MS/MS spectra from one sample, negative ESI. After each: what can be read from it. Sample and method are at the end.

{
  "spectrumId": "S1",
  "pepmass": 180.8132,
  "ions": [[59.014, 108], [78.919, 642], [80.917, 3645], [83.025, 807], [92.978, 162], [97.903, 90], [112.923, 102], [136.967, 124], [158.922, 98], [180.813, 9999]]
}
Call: No confident match or formula. Elutes at 367 s. CE 77.

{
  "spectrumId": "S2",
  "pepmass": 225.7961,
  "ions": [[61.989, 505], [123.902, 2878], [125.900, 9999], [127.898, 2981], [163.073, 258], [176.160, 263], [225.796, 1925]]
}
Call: Unknown. Elutes at 368 s. CE 77.

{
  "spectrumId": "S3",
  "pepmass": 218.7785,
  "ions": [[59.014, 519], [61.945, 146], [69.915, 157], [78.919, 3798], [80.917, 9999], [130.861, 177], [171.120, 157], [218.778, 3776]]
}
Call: No confident match or formula. Elutes at 369 s. CE 77.

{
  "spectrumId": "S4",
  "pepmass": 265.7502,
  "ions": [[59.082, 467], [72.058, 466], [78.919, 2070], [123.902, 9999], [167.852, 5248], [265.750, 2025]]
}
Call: Unassigned. Elutes at 370 s. CE 77.

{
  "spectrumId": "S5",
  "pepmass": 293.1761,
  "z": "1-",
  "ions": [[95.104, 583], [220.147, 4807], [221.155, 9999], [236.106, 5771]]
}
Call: C17H25O4-; most likely C17H26O4 as [M-H]-. No structure assigned. Elutes at 373 s. CE 77.
Ranked candidates for C17H26O4 [M-H]-: 36% CC(C)(C)C1=CC(O)(CCC(=O)O)C=C(C(C)(C)C)C1=O; 4% CCOC(=O)C1=CC(O)(C(C)(C)C)C(=O)C(C(C)(C)C)=C1; 4% (3,5-ditert-butyl-4-hydroxyphenyl) 3-hydroxypropanoate, CC(C)(C)c1cc(OC(=O)CCO)cc(C(C)(C)C)c1O; 56% not listed
Assigned peaks: 236.106 C13H16O4-•; 221.155 C14H21O2- loss of C3H4O2; 220.147 C14H20O2-•

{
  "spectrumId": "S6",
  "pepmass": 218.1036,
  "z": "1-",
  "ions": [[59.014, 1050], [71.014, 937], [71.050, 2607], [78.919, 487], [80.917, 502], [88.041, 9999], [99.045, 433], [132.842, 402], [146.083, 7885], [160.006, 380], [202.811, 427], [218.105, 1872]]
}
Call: [M-H]-, C9H17NO5, CC(C)(CO)C(O)C(=O)NCCC(=O)O, pantothenic acid [level 2] Regioisomers cannot be ruled out by MS2. Compound class: Organic oxygen compounds > Organooxygen compounds. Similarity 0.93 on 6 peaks. Elutes at 374 s. CE 77.
Assigned peaks: 218.105 precursor; 146.083 C6H12NO3- from *NC(=O)C(O)C(C)(C)CO; 99.045 C5H7O2-; 88.041 C3H6NO2-; 71.050 C4H7O- from *C(C)(C)CO; 71.014 C3H3O2-; 59.014 C2H3O2- acetate or sugar cross-ring ion

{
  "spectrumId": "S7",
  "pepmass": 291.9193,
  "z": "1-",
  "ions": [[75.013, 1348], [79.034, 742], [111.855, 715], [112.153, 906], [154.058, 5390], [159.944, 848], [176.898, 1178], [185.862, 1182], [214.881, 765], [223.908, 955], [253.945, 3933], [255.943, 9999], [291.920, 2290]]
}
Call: Not annotated. Elutes at 374 s. CE 77.

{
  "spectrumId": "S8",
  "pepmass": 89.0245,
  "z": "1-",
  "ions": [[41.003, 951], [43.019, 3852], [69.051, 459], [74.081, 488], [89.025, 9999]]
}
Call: The ion is C3H5O3-. Elutes at 375 s. CE 77.
Assigned peaks: 89.025 precursor; 43.019 C2H3O- loss of CH2O2; 41.003 C2HO- loss of CH4O2

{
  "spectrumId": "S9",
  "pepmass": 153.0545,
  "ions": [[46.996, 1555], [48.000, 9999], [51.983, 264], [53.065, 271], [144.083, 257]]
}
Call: No confident match or formula. Elutes at 375 s. CE 77.

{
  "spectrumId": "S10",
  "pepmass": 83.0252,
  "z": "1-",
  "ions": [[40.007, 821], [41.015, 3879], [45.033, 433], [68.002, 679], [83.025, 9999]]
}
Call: C3H3N2O-; most likely C3H4N2O as [M-H]-. No structure assigned. Elutes at 375 s. CE 77.
Ranked candidates for C3H4N2O [M-H]-: 43% N-cyanoacetamide, CC(=O)NC#N; 57% not listed
Assigned peaks: 83.025 precursor; 68.002 C2N2O-•

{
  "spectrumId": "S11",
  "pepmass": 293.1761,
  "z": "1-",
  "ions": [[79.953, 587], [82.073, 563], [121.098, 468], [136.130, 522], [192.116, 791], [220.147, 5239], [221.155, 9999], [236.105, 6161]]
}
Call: Precursor ion composition C17H25O4-; no structure assigned. Elutes at 377 s. CE 77.
Assigned peaks: 236.105 C13H16O4-•; 221.155 C14H21O2- loss of C3H4O2; 220.147 C14H20O2-•

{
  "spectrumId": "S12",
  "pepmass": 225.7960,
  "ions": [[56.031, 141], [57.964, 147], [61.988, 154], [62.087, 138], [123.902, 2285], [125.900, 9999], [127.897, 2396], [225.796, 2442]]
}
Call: No annotation. Elutes at 379 s. CE 77.

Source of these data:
MS platform: Thermo Orbitrap Exploris 240
Preparation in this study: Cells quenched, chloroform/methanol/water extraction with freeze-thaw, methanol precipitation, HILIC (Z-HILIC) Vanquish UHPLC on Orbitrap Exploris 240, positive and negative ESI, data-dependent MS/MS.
Run type: pooled QC
Sample metadata: material: Bacterial cells
Dataset: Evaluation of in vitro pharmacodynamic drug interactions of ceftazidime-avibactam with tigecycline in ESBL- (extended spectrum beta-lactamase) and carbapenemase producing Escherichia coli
